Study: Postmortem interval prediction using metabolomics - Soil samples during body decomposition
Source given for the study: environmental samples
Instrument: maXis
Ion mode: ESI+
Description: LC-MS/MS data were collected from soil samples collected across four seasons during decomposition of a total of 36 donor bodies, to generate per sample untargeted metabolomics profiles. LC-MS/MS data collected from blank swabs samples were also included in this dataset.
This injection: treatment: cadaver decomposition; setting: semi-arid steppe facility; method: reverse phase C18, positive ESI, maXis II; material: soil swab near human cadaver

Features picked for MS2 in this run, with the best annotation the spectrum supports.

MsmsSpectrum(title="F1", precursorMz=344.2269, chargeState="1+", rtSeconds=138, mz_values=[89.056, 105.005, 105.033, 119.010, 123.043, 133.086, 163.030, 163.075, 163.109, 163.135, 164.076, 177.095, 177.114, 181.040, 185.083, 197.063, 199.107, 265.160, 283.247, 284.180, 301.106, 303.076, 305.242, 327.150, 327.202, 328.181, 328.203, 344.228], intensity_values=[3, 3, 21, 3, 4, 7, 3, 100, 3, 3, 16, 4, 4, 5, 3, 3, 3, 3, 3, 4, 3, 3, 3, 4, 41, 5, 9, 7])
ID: C14H30O8, seen as [M+NH4]+; assigned to heptaethylene glycol, OCCOCCOCCOCCOCCOCCOCCO.
Peaks:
- 105.033: C7H5O+
- 133.086: C6H13O3+ from *CCOCCOCCO
- 163.075: C10H11O2+
- 177.114: C8H17O4+ from *CCOCCOCCOCCO
- 327.202: C14H31O8+ loss of NH3
- 344.228: C14H34NO8+ (precursor)
Chance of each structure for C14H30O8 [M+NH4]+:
- heptaethylene glycol, OCCOCCOCCOCCOCCOCCOCCO (93%)
- other (7%)

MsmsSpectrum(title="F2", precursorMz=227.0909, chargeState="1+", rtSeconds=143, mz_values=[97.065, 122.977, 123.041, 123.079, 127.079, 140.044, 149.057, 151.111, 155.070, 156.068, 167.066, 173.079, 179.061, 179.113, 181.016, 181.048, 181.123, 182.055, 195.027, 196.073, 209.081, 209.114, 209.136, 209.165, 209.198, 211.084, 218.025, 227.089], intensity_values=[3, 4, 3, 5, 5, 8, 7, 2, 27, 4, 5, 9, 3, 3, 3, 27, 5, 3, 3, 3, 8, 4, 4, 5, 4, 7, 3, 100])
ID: Ion formula C11H15O5+; adduct and structure open.
Peaks:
- 97.065: C6H9O+
- 123.079: C8H11O+
- 155.070: C8H11O3+ loss of C3H4O2
- 173.079: C8H13O4+ loss of C3H2O
- 181.048: C9H9O4+ loss of C2H6O
- 209.081: C11H13O4+ loss of H2O
- 227.089: C11H15O5+ (precursor)
Chance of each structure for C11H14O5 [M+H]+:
- COc1cc(C(=O)CCO)cc(OC)c1O (29%)
- other (71%)

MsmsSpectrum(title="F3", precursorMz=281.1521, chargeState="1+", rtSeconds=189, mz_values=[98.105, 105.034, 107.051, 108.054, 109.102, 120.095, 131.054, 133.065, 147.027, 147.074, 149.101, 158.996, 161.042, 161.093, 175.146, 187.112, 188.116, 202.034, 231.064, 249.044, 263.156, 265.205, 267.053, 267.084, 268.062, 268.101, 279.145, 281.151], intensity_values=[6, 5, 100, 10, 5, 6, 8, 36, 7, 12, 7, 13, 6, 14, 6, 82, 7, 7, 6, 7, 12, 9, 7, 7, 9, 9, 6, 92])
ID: Ion formula C19H21O2+; adduct and structure open. This ion alone may not settle the call.
Peaks:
- 105.034: C7H5O+
- 107.051: C7H7O+
- 109.102: C8H13+
- 133.065: C9H9O+
- 187.112: C13H15O+ loss of C6H6O

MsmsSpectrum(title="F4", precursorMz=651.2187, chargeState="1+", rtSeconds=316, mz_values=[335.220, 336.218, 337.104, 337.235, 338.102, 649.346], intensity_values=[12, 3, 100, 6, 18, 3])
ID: Ion formula C36H36NaO10+; adduct and structure open.

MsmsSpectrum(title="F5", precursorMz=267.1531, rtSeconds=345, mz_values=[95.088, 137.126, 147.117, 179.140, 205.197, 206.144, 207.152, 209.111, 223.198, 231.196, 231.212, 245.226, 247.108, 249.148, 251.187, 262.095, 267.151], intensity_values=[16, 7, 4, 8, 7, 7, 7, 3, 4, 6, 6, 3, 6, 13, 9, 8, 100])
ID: No confident match or formula.

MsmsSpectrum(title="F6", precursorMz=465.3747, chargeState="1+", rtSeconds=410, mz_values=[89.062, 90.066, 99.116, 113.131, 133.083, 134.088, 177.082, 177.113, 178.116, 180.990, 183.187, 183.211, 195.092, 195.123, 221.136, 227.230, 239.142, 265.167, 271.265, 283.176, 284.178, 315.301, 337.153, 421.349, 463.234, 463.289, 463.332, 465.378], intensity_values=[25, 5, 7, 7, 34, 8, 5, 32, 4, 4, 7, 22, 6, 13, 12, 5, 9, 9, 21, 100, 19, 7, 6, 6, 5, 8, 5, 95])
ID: Likely formula C25H52O7 ([M+H]+, ion C25H53O7+).
Peaks:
- 99.116: C7H15+
- 113.131: C8H17+
- 183.211: C13H27+
- 195.123: C8H19O5+
- 265.167: C12H25O6+
- 271.265: C17H35O2+
- 283.176: C12H27O7+
- 315.301: C23H39+
- 421.349: C23H49O6+ loss of C2H4O
- 465.378: C25H53O7+ (precursor)
Chance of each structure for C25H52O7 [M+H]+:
- CCCCCCCCCCCCCOCCOCCOCCOCCOCCOCCO (21%)
- CC(C)CCCCCCCCCCOCCOCCOCCOCCOCCOCCO (12%)
- other (67%)

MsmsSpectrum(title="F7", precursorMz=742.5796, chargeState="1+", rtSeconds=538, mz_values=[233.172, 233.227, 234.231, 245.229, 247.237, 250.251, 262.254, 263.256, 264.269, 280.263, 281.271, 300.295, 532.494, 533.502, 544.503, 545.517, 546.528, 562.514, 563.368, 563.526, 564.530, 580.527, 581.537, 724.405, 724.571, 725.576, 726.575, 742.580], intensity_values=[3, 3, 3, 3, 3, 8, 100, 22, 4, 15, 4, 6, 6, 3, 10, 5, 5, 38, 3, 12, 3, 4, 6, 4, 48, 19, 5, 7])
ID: Ion formula C42H80NO9+; adduct and structure open.
Peaks:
- 250.251: C17H32N+
- 262.254: C18H32N+
- 280.263: C18H34NO+
- 532.494: C31H66NO5+
- 545.517: C33H69O5+
- 546.528: C36H68NO2+
- 562.514: C36H68NO3+
- 580.527: C36H70NO4+
- 724.571: C42H78NO8+ loss of H2O
- 742.580: C42H80NO9+ (precursor)

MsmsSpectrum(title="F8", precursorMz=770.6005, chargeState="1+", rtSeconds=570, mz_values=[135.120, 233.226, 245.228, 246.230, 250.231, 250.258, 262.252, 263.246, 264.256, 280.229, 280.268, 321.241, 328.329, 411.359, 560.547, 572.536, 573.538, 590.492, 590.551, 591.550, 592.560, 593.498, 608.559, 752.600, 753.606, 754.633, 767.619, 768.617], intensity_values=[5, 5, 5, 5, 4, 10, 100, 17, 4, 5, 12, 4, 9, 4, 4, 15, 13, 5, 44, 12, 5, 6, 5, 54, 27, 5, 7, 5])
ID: Likely formula C44H83NO9 ([M+H]+, ion C44H84NO9+). Likely class: Sphingolipids.
Peaks:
- 233.226: C17H29+
- 245.228: C18H29+
- 262.252: C18H32N+
- 280.229: C17H30NO2+
- 321.241: C20H33O3+
- 411.359: C29H47O+
- 572.536: C38H70NO2+
- 590.551: C38H72NO3+
- 591.550: C42H71O+
- 593.498: C33H69O8+
- 608.559: C38H74NO4+
- 752.600: C44H82NO8+ loss of H2O
